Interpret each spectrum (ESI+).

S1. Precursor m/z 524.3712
184.0734 100 C5H15NO4P+
104.1074 77 C5H14NO+
86.0970 16 C5H12N+
524.3689 15 C26H55NO7P+ (precursor)
506.3578 6
125.0001 5 C2H6O4P+
60.0815 4 C3H10N+
What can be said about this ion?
Fragments are those of a lysophosphatidylcholine. Mass fits LPC 18:0, C26H54NO7P, as [M+H]+. Branching and the place of the chain on the backbone are not determined. tR 5.8 min.

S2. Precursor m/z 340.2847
340.2845 100 C20H38NO3+ (precursor)
60.0452 29 C2H6NO+
298.2742 26 C18H36NO2+
280.2634 14 C18H34NO+
83.0860 12 C6H11+
69.0706 11 C5H9+
142.1589 10 C9H20N+
97.1017 10 C7H13+
95.0859 9 C7H11+
263.2372 8 C18H31O+
81.0705 8 C6H9+
109.1015 5 C8H13+
55.0549 5 C4H7+
245.2263 5 C18H29+
322.2740 5 C20H36NO2+
147.1167 5 C11H15+
133.1015 4 C10H13+
154.1226 4 C9H16NO+
161.1323 4 C12H17+
67.0549 4 C5H7+
111.1171 4 C8H15+
121.1014 3 C9H13+
172.1333 3 C9H18NO2+
119.0854 2 C9H11+
149.1317 2
123.1174 2 C9H15+
93.0704 2 C7H9+
137.1324 2 C10H17+
Annotation?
The ion is C20H38NO3+. Estimated probability 1.00. tR 6.0 min.

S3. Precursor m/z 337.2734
337.2734 100 C21H37O3+ (precursor)
81.0705 50 C6H9+
95.0860 47 C7H11+
67.0550 29 C5H7+
69.0706 26 C5H9+
109.1015 24 C8H13+
123.1172 20 C9H15+
57.0343 20 C3H5O+
97.1016 19 C7H13+
83.0861 19 C6H11+
93.0704 14 C7H9+
263.2365 13 C18H31O+
121.1013 12 C9H13+
135.1172 10 C10H15+
55.0550 10 C4H7+
79.0547 9 C6H7+
107.0859 9 C8H11+
267.0655 9
289.0862 9
135.0438 8 C8H7O2+
149.1324 7 C11H17+
147.1171 7 C11H15+
57.0708 7 C4H9+
105.0706 6 C8H9+
133.1349 6
185.0597 5
169.0255 5
133.1015 5 C10H13+
Best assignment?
The ion is C21H37O3+. Estimated probability 1.00. tR 6.0 min.

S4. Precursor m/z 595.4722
93.0704 100 C7H9+
81.0705 66 C6H9+
79.0548 59 C6H7+
95.0860 58 C7H11+
107.0859 51 C8H11+
67.0549 48 C5H7+
121.1014 42 C9H13+
595.4698 38 C39H63O4+ (precursor)
135.1171 32 C10H15+
119.0861 31 C9H11+
91.0547 29 C7H7+
105.0705 26 C8H9+
109.1014 22 C8H13+
55.0550 19 C4H7+
131.0858 19 C10H11+
145.1014 16 C11H13+
133.1015 15 C10H13+
147.1171 14 C11H15+
69.0705 12 C5H9+
95.0497 11 C6H7O+
161.1329 10 C12H17+
149.1332 9 C11H17+
173.1328 8 C13H17+
123.1169 8 C9H15+
159.1176 8 C12H15+
83.0861 7 C6H11+
91.9195 7
117.0701 7 C9H9+
Annotation?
The ion is C39H63O4+. Likely class: Glycerolipids. Estimated probability 1.00. tR 6.0 min.

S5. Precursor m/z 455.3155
151.0755 100 C9H11O2+
455.3157 69 C29H43O4+ (precursor)
219.1378 38 C14H19O2+
189.1640 28 C14H21+
409.3105 26 C28H41O2+
95.0860 25 C7H11+
121.1020 19 C9H13+
187.1489 17 C14H19+
177.1284 16 C12H17O+
177.1643 15 C13H21+
119.0863 15 C9H11+
175.1494 14 C13H19+
191.1799 14 C14H23+
203.1793 13 C15H23+
163.1491 13 C12H19+
201.1635 12 C15H21+
109.1015 12 C8H13+
173.1333 12 C13H17+
133.1018 12 C10H13+
107.0863 11 C8H11+
203.1437 11 C14H19O+
231.1386 10 C15H19O2+
391.3008 10 C28H39O+
163.1120 10 C11H15O+
145.1022 10 C11H13+
149.1331 10 C11H17+
137.0597 9 C8H9O2+
217.1591 9 C15H21O+
Identity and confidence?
The ion is C29H43O4+. Estimated probability 0.99. tR 6.1 min.

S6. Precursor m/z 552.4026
184.0735 100 C5H15NO4P+
104.1074 98 C5H14NO+
86.0971 24 C5H12N+
552.4021 16 C28H59NO7P+ (precursor)
60.0815 8 C3H10N+
125.0002 6 C2H6O4P+
305.3131 5
195.9473 4
Which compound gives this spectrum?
LPC 20:0, C28H58NO7P, [M+H]+; lysophosphatidylcholine by its class-specific fragments. tR 6.2 min.

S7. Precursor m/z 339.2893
339.2897 100 C21H39O3+ (precursor)
95.0861 37 C7H11+
83.0861 35 C6H11+
69.0706 34 C5H9+
97.1016 26 C7H13+
81.0706 26 C6H9+
121.1015 23 C9H13+
109.1016 22 C8H13+
55.0550 16 C4H7+
57.0707 12 C4H9+
67.0550 12 C5H7+
135.1172 11 C10H15+
247.2426 11 C18H31+
57.0343 10 C3H5O+
71.0862 10 C5H11+
93.0705 10 C7H9+
265.2530 9 C18H33O+
149.1327 9 C11H17+
111.1171 8 C8H15+
79.0551 8 C6H7+
137.1324 7 C10H17+
85.1018 7 C6H13+
302.2555 7
123.1173 7 C9H15+
107.0859 6 C8H11+
125.0966 6 C8H13O+
326.3601 6
52.0264 4
Annotation?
C21H39O3+; most likely C21H40O4 as [M+H-H2O]+. No structure assigned. Likely class: Glycerolipids. Estimated probability 0.97. tR 6.4 min.

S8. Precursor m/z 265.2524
265.2525 100 C18H33O+ (precursor)
81.0705 52 C6H9+
69.0706 51 C5H9+
95.0860 51 C7H11+
121.1015 46 C9H13+
83.0861 43 C6H11+
135.1168 37 C10H15+
97.1016 35 C7H13+
109.1015 33 C8H13+
247.2410 31
111.1171 21 C8H15+
93.0703 21 C7H9+
55.0550 20 C4H7+
67.0549 19 C5H7+
149.1328 18 C11H17+
111.0807 13 C7H11O+
151.1482 13 C11H19+
123.1170 13 C9H15+
107.0859 11 C8H11+
57.0707 11 C4H9+
79.0548 11 C6H7+
71.0863 11 C5H11+
165.1640 10 C12H21+
97.0653 9 C6H9O+
163.1483 9 C12H19+
177.1641 7 C13H21+
207.1015 5
183.8469 5
Annotation?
The ion is C18H33O+. Likely class: Fatty Acyls. Estimated probability 1.00. tR 6.4 min.

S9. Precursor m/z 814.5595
184.0734 100 C5H15NO4P+
86.0968 16 C5H12N+
662.0322 7
633.2131 7
533.5098 7 C39H65+
775.3925 6
71.9341 5
63.0687 5
Annotation?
The ion is C44H81NO10P+. Likely class: Glycerophospholipids. Estimated probability 0.93. tR 6.5 min.
Possible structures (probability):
- p-isopgf2-pc, CCCCCCCCCCCCCCCC(=O)OCC(COP(=O)([O-])OCC[N+](C)(C)C)OC(=O)CCCC=CCC1C(O)CC(O)C1C=CC(O)CCCCC as [M+H-H2O]+: 0.16
- CCCCCCCCCCCCCCC=COCC(COP(=O)([O-])OCC[N+](C)(C)C)OC(=O)CCCC=CCC1C(O)CC(=O)C1C=CC(O)CCCCC as [M+H]+: 0.09
- CCC=CCC(O)C=CC1C2CC(OO2)C1CC=CCCCC(=O)OC(COCCCCCCCCCCCCCCCC)COP(=O)([O-])OCC[N+](C)(C)C as [M+H]+: 0.05
- none of these: 0.70

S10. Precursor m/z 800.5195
146.9818 100 C2H5NaO4P+
86.0970 47 C5H12N+
617.4548 19
93.0705 12 C7H9+
79.0550 9 C6H7+
95.0861 6 C7H11+
81.0705 6 C6H9+
121.1014 5 C9H13+
67.0549 5 C5H7+
741.4483 5 C41H67NaO8P+
Best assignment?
C44H76NNaO8P+; most likely C44H76NO8P as [M+Na]+. No structure assigned. Likely class: Glycerophospholipids. Estimated probability 0.93. tR 6.6 min.

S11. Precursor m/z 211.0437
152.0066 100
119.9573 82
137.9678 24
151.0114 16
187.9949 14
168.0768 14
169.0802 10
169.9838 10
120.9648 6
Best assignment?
Unassigned. tR 6.6 min.

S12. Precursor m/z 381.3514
381.3521 100 C28H45+ (precursor)
147.1168 32 C11H15+
161.1323 27 C12H17+
95.0860 26 C7H11+
109.1017 24 C8H13+
135.1167 23 C10H15+
81.0705 23 C6H9+
121.1012 18 C9H13+
159.1167 16 C12H15+
149.1329 15 C11H17+
215.1801 15 C16H23+
123.1172 14 C9H15+
175.1479 14 C13H19+
203.1803 12 C15H23+
173.1327 11 C13H17+
83.0860 11 C6H11+
107.0859 10 C8H11+
119.0860 9 C9H11+
201.1644 8 C15H21+
189.1640 8 C14H21+
97.1018 8 C7H13+
133.1016 8 C10H13+
69.0706 7 C5H9+
177.1640 7 C13H21+
213.1638 7 C16H21+
105.0704 7 C8H9+
137.1327 6 C10H17+
93.0704 6 C7H9+
Annotation?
The ion is C28H45+. Likely class: Steroids and steroid derivatives. Estimated probability 0.98. tR 6.6 min.

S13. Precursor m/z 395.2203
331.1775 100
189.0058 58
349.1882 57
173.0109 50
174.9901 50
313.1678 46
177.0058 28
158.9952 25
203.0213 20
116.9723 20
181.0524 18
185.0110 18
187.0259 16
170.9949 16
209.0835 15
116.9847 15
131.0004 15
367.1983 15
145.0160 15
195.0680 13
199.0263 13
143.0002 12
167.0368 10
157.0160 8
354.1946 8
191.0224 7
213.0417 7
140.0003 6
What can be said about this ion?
No confident match or formula. tR 6.7 min.

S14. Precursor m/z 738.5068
597.4880 100
81.0705 74 C6H9+
95.0860 66 C7H11+
67.0550 60 C5H7+
93.0704 49 C7H9+
79.0548 38 C6H7+
121.1015 33 C9H13+
107.0859 29 C8H11+
109.1016 28 C8H13+
69.0706 19 C5H9+
135.1170 17 C10H15+
91.0547 17 C7H7+
119.0859 16 C9H11+
133.1013 15 C10H13+
105.0704 15 C8H9+
83.0861 13 C6H11+
123.1171 12 C9H15+
55.0550 10 C4H7+
147.1170 9 C11H15+
149.1328 9 C11H17+
131.0855 8 C10H11+
161.1325 7 C12H17+
145.1016 6 C11H13+
97.1017 6 C7H13+
263.2370 6 C18H31O+
337.2741 6 C21H37O3+
175.1486 6 C13H19+
306.2789 6 C20H36NO+
What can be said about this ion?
PE 36:5, C41H72NO8P, [M+H]+; phosphatidylethanolamine by its class-specific fragments. tR 6.7 min.

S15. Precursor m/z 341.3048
341.3052 100 C21H41O3+ (precursor)
57.0707 62 C4H9+
71.0863 41 C5H11+
95.0861 26 C7H11+
85.1018 25 C6H13+
57.0343 17 C3H5O+
81.0706 14 C6H9+
97.1018 13 C7H13+
109.1017 13 C8H13+
67.0549 12 C5H7+
191.0014 12
83.0862 11 C6H11+
69.0706 8 C5H9+
111.1174 6 C8H15+
123.1170 6 C9H15+
285.2794 5 C18H37O2+
176.9852 5
55.0550 5 C4H7+
187.0062 5
205.0181 4
201.0213 4
211.0785 3
322.2483 3
81.0949 3
89.0603 3
Annotation?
The ion is C21H41O3+. Likely class: Glycerolipids. Estimated probability 1.00. tR 6.9 min.

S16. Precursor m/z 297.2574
297.2578 100 C22H33+ (precursor)
147.1164 18 C11H15+
95.0859 16 C7H11+
161.1328 12 C12H17+
135.1172 12 C10H15+
109.1016 11 C8H13+
233.8999 10
187.1489 10 C14H19+
159.1168 10 C12H15+
213.1643 8 C16H21+
105.0707 8 C8H9+
163.1481 8 C12H19+
133.1012 8 C10H13+
201.1643 7 C15H21+
145.1015 7 C11H13+
175.1475 7
173.1326 7 C13H17+
149.1329 7 C11H17+
119.0860 6 C9H11+
81.0706 5 C6H9+
241.1942 5
267.7372 4
103.9939 4
273.8699 4
265.2530 4
126.9397 4
67.0550 3 C5H7+
57.0703 3 C4H9+
Best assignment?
The ion is C22H33+. Estimated probability 0.92. tR 6.9 min.

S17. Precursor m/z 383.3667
383.3672 100 C28H47+ (precursor)
147.1168 56 C11H15+
161.1325 43 C12H17+
135.1169 40 C10H15+
95.0860 38 C7H11+
109.1015 36 C8H13+
81.0705 28 C6H9+
149.1325 19 C11H17+
175.1479 17 C13H19+
121.1014 17 C9H13+
97.1017 17 C7H13+
83.0860 16 C6H11+
123.1171 16 C9H15+
107.0859 14 C8H11+
57.0707 12 C4H9+
119.0857 12 C9H11+
189.1640 12 C14H21+
133.1012 12 C10H13+
203.1795 12 C15H23+
215.1794 11 C16H23+
93.0704 11 C7H9+
71.0862 11 C5H11+
243.2109 11 C18H27+
85.1017 10 C6H13+
105.0703 10 C8H9+
69.0705 9 C5H9+
111.1170 9 C8H15+
67.0549 8 C5H7+
What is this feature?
The ion is C28H47+. Likely class: Steroids and steroid derivatives. Estimated probability 1.00. tR 7.0 min.
Possible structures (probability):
- Campesterol, CC(C)C(C)CCC(C)C1CCC2C3CC=C4CC(O)CCC4(C)C3CCC12C as [M+H-H2O]+: 0.26
- 6alpha-hydroxycampestanol, CC(C)C(C)CCC(C)C1CCC2C3CC(O)C4CC(O)CCC4(C)C3CCC12C as [M+H-2H2O]+: 0.04
- none of these: 0.70

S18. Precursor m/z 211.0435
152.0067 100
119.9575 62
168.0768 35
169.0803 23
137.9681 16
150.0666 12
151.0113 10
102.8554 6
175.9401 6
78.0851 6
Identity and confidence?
Unknown. tR 7.1 min.

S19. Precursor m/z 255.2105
255.2109 100 C19H27+ (precursor)
173.1326 24 C13H17+
159.1169 23 C12H15+
147.1169 20 C11H15+
145.1012 9 C11H13+
109.1015 9 C8H13+
95.0860 6 C7H11+
161.1323 6 C12H17+
133.1013 5 C10H13+
131.0861 5 C10H11+
105.0702 5 C8H9+
199.1480 5 C15H19+
121.1012 4 C9H13+
81.0704 3 C6H9+
93.0704 3 C7H9+
185.1324 3 C14H17+
107.0857 3 C8H11+
135.1171 3 C10H15+
187.1478 2 C14H19+
183.8692 2
79.0547 2 C6H7+
91.0551 2 C7H7+
91.9902 2
60.0887 1
What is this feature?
The ion is C19H27+. Likely class: Steroids and steroid derivatives. Estimated probability 1.00. tR 7.1 min.

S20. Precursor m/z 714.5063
573.4877 100 C37H65O4+
95.0860 41 C7H11+
81.0705 33 C6H9+
57.0707 26 C4H9+
93.0704 24 C7H9+
71.0862 24 C5H11+
67.0549 23 C5H7+
109.1015 23 C8H13+
121.1014 19 C9H13+
79.0548 19 C6H7+
85.1017 17 C6H13+
83.0861 16 C6H11+
107.0859 15 C8H11+
69.0706 12 C5H9+
135.1168 11 C10H15+
97.1016 10 C7H13+
123.1170 9 C9H15+
119.0858 8 C9H11+
91.0547 8 C7H7+
304.2635 7 C20H34NO+
105.0703 7 C8H9+
239.2368 6 C16H31O+
133.1013 6 C10H13+
55.0551 6 C4H7+
131.0857 5 C10H11+
147.1168 5 C11H15+
313.2732 5
145.1013 4 C11H13+
Which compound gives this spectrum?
Lipid: PE 34:3 (C39H72NO8P, [M+H]+). Sum composition; the individual chains are not resolved. tR 7.2 min.

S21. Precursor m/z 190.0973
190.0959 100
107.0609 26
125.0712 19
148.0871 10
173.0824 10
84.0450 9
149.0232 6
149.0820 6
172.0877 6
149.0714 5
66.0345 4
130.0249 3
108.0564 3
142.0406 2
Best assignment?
No confident match or formula. tR 7.2 min.

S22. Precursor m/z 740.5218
599.5035 100 C39H67O4+
81.0705 85 C6H9+
95.0860 70 C7H11+
67.0550 64 C5H7+
93.0704 33 C7H9+
109.1016 30 C8H13+
69.0706 26 C5H9+
121.1014 26 C9H13+
79.0548 25 C6H7+
107.0859 20 C8H11+
83.0861 19 C6H11+
135.1169 18 C10H15+
123.1170 16 C9H15+
97.1016 14 C7H13+
55.0550 13 C4H7+
91.0547 13 C7H7+
133.1013 10 C10H13+
149.1326 9 C11H17+
306.2787 9 C20H36NO+
119.0858 9 C9H11+
105.0703 9 C8H9+
147.1169 8 C11H15+
137.1326 7 C10H17+
263.2361 7
161.1327 6 C12H17+
175.1480 6 C13H19+
337.2728 5
57.0707 5 C4H9+
What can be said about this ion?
phosphatidylethanolamine; PE 36:4; C41H74NO8P; [M+H]+. Sum composition; the individual chains are not resolved. tR 7.3 min.

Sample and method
Study organism: Homo sapiens
Acquired on: Q Exactive
Extract: methanol-water (1:1)
Method: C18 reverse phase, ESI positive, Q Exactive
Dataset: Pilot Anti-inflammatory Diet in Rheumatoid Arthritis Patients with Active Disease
